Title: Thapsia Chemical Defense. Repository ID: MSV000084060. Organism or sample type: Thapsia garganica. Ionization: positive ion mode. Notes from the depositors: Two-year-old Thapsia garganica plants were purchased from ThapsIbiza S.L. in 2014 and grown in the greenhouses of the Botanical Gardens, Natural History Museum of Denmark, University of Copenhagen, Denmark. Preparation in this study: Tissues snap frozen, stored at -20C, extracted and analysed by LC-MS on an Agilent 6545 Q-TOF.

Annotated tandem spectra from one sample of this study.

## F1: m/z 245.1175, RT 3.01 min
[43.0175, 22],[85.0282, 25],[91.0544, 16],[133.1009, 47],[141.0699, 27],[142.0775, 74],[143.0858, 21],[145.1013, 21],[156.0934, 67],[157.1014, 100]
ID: Ion formula C15H17O3+; adduct and structure open. May be an in-source fragment.
Fragment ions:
- 43.0175 = C2H3O+
- 85.0282 = C4H5O2+
- 91.0544 = C7H7+
- 133.1009 = C10H13+
- 141.0699 = C11H9+
- 142.0775 = C11H10+•
- 143.0858 = C11H11+
- 145.1013 = C11H13+
- 156.0934 = C12H12+•
- 157.1014 = C12H13+

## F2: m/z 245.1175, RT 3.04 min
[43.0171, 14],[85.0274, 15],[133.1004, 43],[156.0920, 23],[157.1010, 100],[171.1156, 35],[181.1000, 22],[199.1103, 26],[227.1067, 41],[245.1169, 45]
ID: Ion formula C15H17O3+; adduct and structure open. May be an in-source fragment.
Fragment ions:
- 43.0171 = C2H3O+
- 85.0274 = C4H5O2+
- 133.1004 = C10H13+
- 156.0920 = C12H12+•
- 157.1010 = C12H13+
- 171.1156 = C13H15+
- 181.1000 = C14H13+
- 199.1103 = C14H15O+
- 227.1067 = C15H15O2+
- 245.1169 = C15H17O3+ (precursor)

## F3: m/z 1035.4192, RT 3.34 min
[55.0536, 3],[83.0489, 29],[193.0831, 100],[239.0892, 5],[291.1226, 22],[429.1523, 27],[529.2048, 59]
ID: Ion formula C52H68NaO20+; adduct and structure open. Class: Benzodioxoles.
Fragment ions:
- 83.0489 = C5H7O+
- 193.0831 = C9H14NaO3+
- 291.1226 = C16H19O5+

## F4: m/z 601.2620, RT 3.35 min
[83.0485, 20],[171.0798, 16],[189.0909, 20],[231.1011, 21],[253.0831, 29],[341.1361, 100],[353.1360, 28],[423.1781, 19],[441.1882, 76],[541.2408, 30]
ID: C30H42NaO11+; most likely C30H42O11 as [M+Na]+. No structure assigned.
Fragment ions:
- 83.0485 = C5H7O+
- 171.0798 = C12H11O+
- 189.0909 = C12H13O2+
- 231.1011 = C14H15O3+
- 253.0831 = C14H14NaO3+
- 423.1781 = C23H28NaO6+

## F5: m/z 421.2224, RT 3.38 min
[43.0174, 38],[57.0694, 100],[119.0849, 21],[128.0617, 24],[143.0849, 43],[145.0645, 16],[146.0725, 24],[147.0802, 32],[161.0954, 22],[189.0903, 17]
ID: Ion formula C23H33O7+; adduct and structure open. May be an in-source fragment.
Fragment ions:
- 43.0174 = C2H3O+
- 57.0694 = C4H9+
- 119.0849 = C9H11+
- 128.0617 = C10H8+•
- 143.0849 = C11H11+
- 145.0645 = C10H9O+
- 146.0725 = C10H10O+•
- 147.0802 = C10H11O+
- 161.0954 = C11H13O+
- 189.0903 = C12H13O2+

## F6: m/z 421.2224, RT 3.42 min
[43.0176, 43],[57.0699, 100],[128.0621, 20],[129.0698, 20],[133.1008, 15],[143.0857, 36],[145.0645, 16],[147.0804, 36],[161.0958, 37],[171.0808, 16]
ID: Ion formula C23H33O7+; adduct and structure open. May be an in-source fragment.
Fragment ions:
- 43.0176 = C2H3O+
- 57.0699 = C4H9+
- 128.0621 = C10H8+•
- 129.0698 = C10H9+
- 133.1008 = C10H13+
- 143.0857 = C11H11+
- 145.0645 = C10H9O+
- 147.0804 = C10H11O+
- 161.0958 = C11H13O+
- 171.0808 = C12H11O+

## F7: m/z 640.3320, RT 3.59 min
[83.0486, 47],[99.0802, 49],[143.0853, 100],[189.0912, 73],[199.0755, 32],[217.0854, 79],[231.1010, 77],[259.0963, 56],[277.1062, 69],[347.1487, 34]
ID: C32H50NO12+; most likely C32H46O12 as [M+NH4]+. No structure assigned. Class: Carboxylic acids and derivatives.
Candidates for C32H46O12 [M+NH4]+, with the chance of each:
- thapsigargicin, CC=C(C)C(=O)OC1C(C)=C2C(C1OC(=O)CCCCC)C(C)(OC(C)=O)CC(OC(=O)CCC)C1(O)C2OC(=O)C1(C)O: 43%
- CC=C(C)C(=O)OC1C(C)=C2C(C1OC(=O)CCCC)C(C)(OC(C)=O)CC(OC(=O)C(C)CC)C1(O)C2OC(=O)C1(C)O: 7%
- something else: 50%
Fragment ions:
- 83.0486 = C5H7O+
- 99.0802 = C6H11O+
- 143.0853 = C11H11+
- 189.0912 = C12H13O2+
- 199.0755 = C13H11O2+
- 217.0854 = C13H13O3+
- 231.1010 = C14H15O3+
- 259.0963 = C15H15O4+
- 277.1062 = C15H17O5+
- 347.1487 = C19H23O6+

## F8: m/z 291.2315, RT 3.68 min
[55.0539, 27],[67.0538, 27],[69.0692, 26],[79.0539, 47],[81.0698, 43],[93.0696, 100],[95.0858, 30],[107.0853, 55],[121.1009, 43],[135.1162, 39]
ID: Ion formula C19H31O2+; adduct and structure open. Class: Fatty Acyls.
Fragment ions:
- 55.0539 = C4H7+
- 67.0538 = C5H7+
- 69.0692 = C5H9+
- 79.0539 = C6H7+
- 81.0698 = C6H9+
- 93.0696 = C7H9+
- 95.0858 = C7H11+
- 107.0853 = C8H11+
- 121.1009 = C9H13+
- 135.1162 = C10H15+

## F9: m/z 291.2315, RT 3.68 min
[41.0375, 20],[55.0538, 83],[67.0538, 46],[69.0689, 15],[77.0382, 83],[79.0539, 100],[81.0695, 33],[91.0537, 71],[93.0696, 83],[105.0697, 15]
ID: C19H31O2+; most likely C19H30O2 as [M+H]+. No structure assigned.
Fragment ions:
- 41.0375 = C3H5+
- 55.0538 = C4H7+
- 67.0538 = C5H7+
- 69.0689 = C5H9+
- 77.0382 = C6H5+
- 79.0539 = C6H7+
- 81.0695 = C6H9+
- 91.0537 = C7H7+
- 93.0696 = C7H9+
- 105.0697 = C8H9+

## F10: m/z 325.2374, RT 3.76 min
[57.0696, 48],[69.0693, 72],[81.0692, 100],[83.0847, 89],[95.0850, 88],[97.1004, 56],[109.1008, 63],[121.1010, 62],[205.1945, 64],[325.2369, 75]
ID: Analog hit: MG 16:1 | [M+H-H2O]+ | delta +13.9793 | +O -H2. Ion formula C19H33O4+. Likely change: CH2 oxidized to a carbonyl. The link is tentative.
Fragment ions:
- 57.0696 = C4H9+
- 69.0693 = C5H9+
- 81.0692 = C6H9+
- 83.0847 = C6H11+
- 95.0850 = C7H11+
- 97.1004 = C7H13+
- 109.1008 = C8H13+
- 121.1010 = C9H13+
- 325.2369 = C19H33O4+ (precursor)

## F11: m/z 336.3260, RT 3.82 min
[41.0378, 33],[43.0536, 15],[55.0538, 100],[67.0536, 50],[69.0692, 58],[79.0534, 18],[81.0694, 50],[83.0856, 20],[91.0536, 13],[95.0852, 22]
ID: Ion formula C22H42NO+; adduct and structure open.
Fragment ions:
- 41.0378 = C3H5+
- 43.0536 = C3H7+
- 55.0538 = C4H7+
- 67.0536 = C5H7+
- 69.0692 = C5H9+
- 79.0534 = C6H7+
- 81.0694 = C6H9+
- 83.0856 = C6H11+
- 91.0536 = C7H7+
- 95.0852 = C7H11+

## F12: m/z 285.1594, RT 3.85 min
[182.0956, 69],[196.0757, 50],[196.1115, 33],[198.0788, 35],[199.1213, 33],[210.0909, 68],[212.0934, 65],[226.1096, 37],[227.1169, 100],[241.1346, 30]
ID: C17H21N2O2+; most likely C17H20N2O2 as [M+H]+. No structure assigned.
Fragment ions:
- 182.0956 = C13H12N+
- 196.0757 = C13H10NO+
- 196.1115 = C14H14N+
- 198.0788 = C12H10N2O+•
- 199.1213 = C13H15N2+
- 210.0909 = C14H12NO+
- 212.0934 = C13H12N2O+•
- 226.1096 = C14H14N2O+•
- 227.1169 = C14H15N2O+
- 241.1346 = C15H17N2O+

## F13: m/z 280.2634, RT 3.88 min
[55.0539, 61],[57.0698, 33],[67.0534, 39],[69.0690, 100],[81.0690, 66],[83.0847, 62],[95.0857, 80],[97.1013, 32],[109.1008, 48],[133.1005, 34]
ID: Ion formula C18H34NO+; adduct and structure open. Class: Fatty Acyls.
Fragment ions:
- 55.0539 = C4H7+
- 57.0698 = C4H9+
- 67.0534 = C5H7+
- 69.0690 = C5H9+
- 81.0690 = C6H9+
- 83.0847 = C6H11+
- 95.0857 = C7H11+
- 97.1013 = C7H13+
- 109.1008 = C8H13+
- 133.1005 = C10H13+

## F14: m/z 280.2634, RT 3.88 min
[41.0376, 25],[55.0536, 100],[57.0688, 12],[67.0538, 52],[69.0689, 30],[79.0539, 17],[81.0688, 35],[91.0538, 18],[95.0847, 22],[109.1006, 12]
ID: Ion formula C18H34NO+; adduct and structure open.
Fragment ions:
- 41.0376 = C3H5+
- 55.0536 = C4H7+
- 57.0688 = C4H9+
- 67.0538 = C5H7+
- 69.0689 = C5H9+
- 79.0539 = C6H7+
- 81.0688 = C6H9+
- 91.0538 = C7H7+
- 95.0847 = C7H11+
- 109.1006 = C8H13+

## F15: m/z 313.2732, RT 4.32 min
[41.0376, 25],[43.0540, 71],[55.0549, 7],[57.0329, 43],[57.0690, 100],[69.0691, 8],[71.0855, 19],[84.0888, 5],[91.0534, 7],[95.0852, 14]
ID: Ion formula C19H37O3+; adduct and structure open.
Fragment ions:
- 41.0376 = C3H5+
- 43.0540 = C3H7+
- 55.0549 = C4H7+
- 57.0329 = C3H5O+
- 57.0690 = C4H9+
- 69.0691 = C5H9+
- 71.0855 = C5H11+
- 91.0534 = C7H7+
- 95.0852 = C7H11+

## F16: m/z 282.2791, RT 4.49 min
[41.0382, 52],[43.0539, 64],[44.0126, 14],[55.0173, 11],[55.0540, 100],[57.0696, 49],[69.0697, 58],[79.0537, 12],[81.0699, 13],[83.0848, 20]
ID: C18H36NO+; most likely C18H35NO as [M+H]+. No structure assigned.
Fragment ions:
- 41.0382 = C3H5+
- 43.0539 = C3H7+
- 44.0126 = CH2NO+
- 55.0173 = C3H3O+
- 55.0540 = C4H7+
- 57.0696 = C4H9+
- 69.0697 = C5H9+
- 79.0537 = C6H7+
- 81.0699 = C6H9+
- 83.0848 = C6H11+

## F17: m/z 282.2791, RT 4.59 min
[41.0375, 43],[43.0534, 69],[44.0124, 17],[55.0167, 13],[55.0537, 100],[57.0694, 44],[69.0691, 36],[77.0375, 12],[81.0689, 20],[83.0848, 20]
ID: C18H36NO+; most likely C18H35NO as [M+H]+. No structure assigned.
Fragment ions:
- 41.0375 = C3H5+
- 43.0534 = C3H7+
- 44.0124 = CH2NO+
- 55.0167 = C3H3O+
- 55.0537 = C4H7+
- 57.0694 = C4H9+
- 69.0691 = C5H9+
- 77.0375 = C6H5+
- 81.0689 = C6H9+
- 83.0848 = C6H11+

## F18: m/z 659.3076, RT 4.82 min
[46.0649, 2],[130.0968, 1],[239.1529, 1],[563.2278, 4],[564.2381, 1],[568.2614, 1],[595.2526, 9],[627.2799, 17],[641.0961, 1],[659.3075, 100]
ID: C36H43N4O8+; most likely C36H42N4O8 as [M+H]+. No structure assigned. Class: Tetrapyrroles and derivatives.
Candidates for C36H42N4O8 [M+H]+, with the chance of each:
- CCc1c(C)c2[nH]c1=Cc1[nH]c(c(C(=O)OC)c1C)C(CC(=O)OC)=C1NC(=Cc3[nH]c(c(C(=O)O)c3C)C=2)C(C)C1CCC(=O)OC: 14%
- something else: 86%
Fragment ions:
- 46.0649 = C2H8N+
- 130.0968 = C5H12N3O+
- 239.1529 = C16H19N2+
- 563.2278 = C33H31N4O5+
- 564.2381 = C35H34NO6+
- 568.2614 = C30H38N3O8+
- 595.2526 = C34H35N4O6+
- 627.2799 = C35H39N4O7+
- 659.3075 = C36H43N4O8+ (precursor)

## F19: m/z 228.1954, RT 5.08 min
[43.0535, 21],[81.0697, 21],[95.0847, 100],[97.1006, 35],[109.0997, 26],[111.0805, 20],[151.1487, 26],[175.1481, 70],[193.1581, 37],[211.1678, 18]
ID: Ion formula C13H26NO2+; adduct and structure open.
Fragment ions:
- 43.0535 = C3H7+
- 81.0697 = C6H9+
- 95.0847 = C7H11+
- 97.1006 = C7H13+
- 109.0997 = C8H13+
- 111.0805 = C7H11O+
- 151.1487 = C11H19+
- 175.1481 = C13H19+
- 193.1581 = C13H21O+
- 211.1678 = C13H23O2+

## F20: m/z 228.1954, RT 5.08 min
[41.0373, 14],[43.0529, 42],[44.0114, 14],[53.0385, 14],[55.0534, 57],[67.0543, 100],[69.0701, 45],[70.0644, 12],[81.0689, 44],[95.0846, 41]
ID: C13H26NO2+; most likely C13H25NO2 as [M+H]+. No structure assigned.
Candidates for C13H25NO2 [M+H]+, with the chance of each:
- 13-oxotridecanamide, NC(=O)CCCCCCCCCCCC=O: 9%
- 12-oxotridecanamide, CC(=O)CCCCCCCCCCC(N)=O: 6%
- something else: 85%
Fragment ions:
- 41.0373 = C3H5+
- 43.0529 = C3H7+
- 53.0385 = C4H5+
- 55.0534 = C4H7+
- 67.0543 = C5H7+
- 69.0701 = C5H9+
- 70.0644 = C4H8N+
- 81.0689 = C6H9+
- 95.0846 = C7H11+

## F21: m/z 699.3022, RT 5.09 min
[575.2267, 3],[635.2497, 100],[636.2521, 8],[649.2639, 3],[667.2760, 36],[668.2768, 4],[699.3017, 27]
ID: C38H43N4O9+; most likely C38H42N4O9 as [M+H]+. No structure assigned. Class: Tetrapyrroles and derivatives.
Candidates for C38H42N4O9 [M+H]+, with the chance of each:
- COC(=O)CCC1=C(CC(=O)OC)c2cc3[nH]c(cc4nc(cc5[nH]c(cc1n2)c(CCC(=O)OC)c5CC(=O)OC)C(C)(C)C4=O)c(C)c3C: 10%
- COC(=O)CCC1=C(CC(=O)OC)c2cc3[nH]c(cc4nc(cc5[nH]c(cc1n2)c(CCC(=O)OC)c5CC(=O)OC)C(=O)C4(C)C)c(C)c3C: 8%
- CCc1c(C)c2cc3[nH]c(cc4nc(c(C(C(=O)OC)C(=O)OC)c5nc(cc1[nH]2)C(C)=C5C(=O)OC)C(CCC(=O)OC)C4C)c(C)c3C=O (in silico): 4%
- something else: 78%
Fragment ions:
- 635.2497 = C36H35N4O7+
- 667.2760 = C37H39N4O8+
- 699.3017 = C38H43N4O9+ (precursor)

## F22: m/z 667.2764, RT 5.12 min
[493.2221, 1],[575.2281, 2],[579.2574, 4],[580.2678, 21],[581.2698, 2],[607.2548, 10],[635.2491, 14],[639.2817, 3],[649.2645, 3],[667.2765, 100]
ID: C37H39N4O8+; most likely C37H38N4O8 as [M+H]+. No structure assigned. Class: Tetrapyrroles and derivatives.
Fragment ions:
- 575.2281 = C34H31N4O5+
- 579.2574 = C34H35N4O5+
- 607.2548 = C35H35N4O6+
- 635.2491 = C36H35N4O7+
- 639.2817 = C36H39N4O7+
- 649.2645 = C37H37N4O7+
- 667.2765 = C37H39N4O8+ (precursor)

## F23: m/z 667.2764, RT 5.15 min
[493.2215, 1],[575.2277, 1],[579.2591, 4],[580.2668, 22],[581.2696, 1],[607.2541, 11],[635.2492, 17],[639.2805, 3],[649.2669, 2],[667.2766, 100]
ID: C37H39N4O8+; most likely C37H38N4O8 as [M+H]+. No structure assigned.
Fragment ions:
- 575.2277 = C34H31N4O5+
- 579.2591 = C34H35N4O5+
- 607.2541 = C35H35N4O6+
- 635.2492 = C36H35N4O7+
- 639.2805 = C36H39N4O7+
- 649.2669 = C37H37N4O7+
- 667.2766 = C37H39N4O8+ (precursor)

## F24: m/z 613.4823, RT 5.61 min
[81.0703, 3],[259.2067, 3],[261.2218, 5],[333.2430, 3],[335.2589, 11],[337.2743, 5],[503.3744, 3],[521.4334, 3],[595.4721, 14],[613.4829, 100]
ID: Ion formula C39H65O5+; adduct and structure open. Class: Glycerolipids.
Fragment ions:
- 81.0703 = C6H9+
- 259.2067 = C18H27O+
- 261.2218 = C18H29O+
- 333.2430 = C21H33O3+
- 335.2589 = C21H35O3+
- 337.2743 = C21H37O3+
- 503.3744 = C31H51O5+
- 521.4334 = C36H57O2+
- 595.4721 = C39H63O4+
- 613.4829 = C39H65O5+ (precursor)

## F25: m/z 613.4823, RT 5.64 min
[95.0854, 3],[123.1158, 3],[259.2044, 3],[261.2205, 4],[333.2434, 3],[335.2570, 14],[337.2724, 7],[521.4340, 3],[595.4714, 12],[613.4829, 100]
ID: Ion formula C39H65O5+; adduct and structure open. Class: Glycerolipids.
Fragment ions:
- 95.0854 = C7H11+
- 123.1158 = C9H15+
- 259.2044 = C18H27O+
- 261.2205 = C18H29O+
- 333.2434 = C21H33O3+
- 335.2570 = C21H35O3+
- 337.2724 = C21H37O3+
- 521.4340 = C36H57O2+
- 595.4714 = C39H63O4+
- 613.4829 = C39H65O5+ (precursor)

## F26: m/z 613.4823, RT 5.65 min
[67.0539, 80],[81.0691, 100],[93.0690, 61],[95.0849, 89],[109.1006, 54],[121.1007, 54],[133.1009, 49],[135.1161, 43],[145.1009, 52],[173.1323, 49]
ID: Ion formula C39H65O5+; adduct and structure open. Class: Glycerolipids.
Fragment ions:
- 67.0539 = C5H7+
- 81.0691 = C6H9+
- 93.0690 = C7H9+
- 95.0849 = C7H11+
- 109.1006 = C8H13+
- 121.1007 = C9H13+
- 133.1009 = C10H13+
- 135.1161 = C10H15+
- 145.1009 = C11H13+
- 173.1323 = C13H17+

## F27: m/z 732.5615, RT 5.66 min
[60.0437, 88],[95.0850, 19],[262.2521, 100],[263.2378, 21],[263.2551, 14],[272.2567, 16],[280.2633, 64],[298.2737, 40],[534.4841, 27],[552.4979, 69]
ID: C40H78NO10+; most likely C40H77NO10 as [M+H]+. No structure assigned.
Fragment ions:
- 60.0437 = C2H6NO+
- 95.0850 = C7H11+
- 262.2521 = C18H32N+
- 263.2378 = C18H31O+
- 272.2567 = C16H34NO2+
- 280.2633 = C18H34NO+
- 298.2737 = C18H36NO2+
- 534.4841 = C34H64NO3+
- 552.4979 = C34H66NO4+

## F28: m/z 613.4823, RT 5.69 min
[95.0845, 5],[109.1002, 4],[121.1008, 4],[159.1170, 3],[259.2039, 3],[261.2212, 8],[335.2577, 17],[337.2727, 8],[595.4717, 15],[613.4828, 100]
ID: Ion formula C39H65O5+; adduct and structure open. Class: Glycerolipids.
Fragment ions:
- 95.0845 = C7H11+
- 109.1002 = C8H13+
- 121.1008 = C9H13+
- 159.1170 = C12H15+
- 259.2039 = C18H27O+
- 261.2212 = C18H29O+
- 335.2577 = C21H35O3+
- 337.2727 = C21H37O3+
- 595.4717 = C39H63O4+
- 613.4828 = C39H65O5+ (precursor)

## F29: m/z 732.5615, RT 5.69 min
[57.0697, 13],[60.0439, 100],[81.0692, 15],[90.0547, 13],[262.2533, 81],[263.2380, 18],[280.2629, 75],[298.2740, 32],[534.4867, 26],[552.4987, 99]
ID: C40H78NO10+; most likely C40H77NO10 as [M+H]+. No structure assigned. Class: Sphingolipids.
Fragment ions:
- 57.0697 = C4H9+
- 60.0439 = C2H6NO+
- 81.0692 = C6H9+
- 90.0547 = C3H8NO2+
- 262.2533 = C18H32N+
- 263.2380 = C18H31O+
- 280.2629 = C18H34NO+
- 298.2740 = C18H36NO2+
- 534.4867 = C34H64NO3+
- 552.4987 = C34H66NO4+

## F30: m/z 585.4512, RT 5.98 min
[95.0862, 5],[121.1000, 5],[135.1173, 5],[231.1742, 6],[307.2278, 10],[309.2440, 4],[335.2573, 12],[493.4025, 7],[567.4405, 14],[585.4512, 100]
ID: Ion formula C37H61O5+; adduct and structure open. Class: Glycerolipids.
Fragment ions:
- 95.0862 = C7H11+
- 121.1000 = C9H13+
- 135.1173 = C10H15+
- 231.1742 = C16H23O+
- 307.2278 = C19H31O3+
- 335.2573 = C21H35O3+
- 493.4025 = C34H53O2+
- 567.4405 = C37H59O4+
- 585.4512 = C37H61O5+ (precursor)
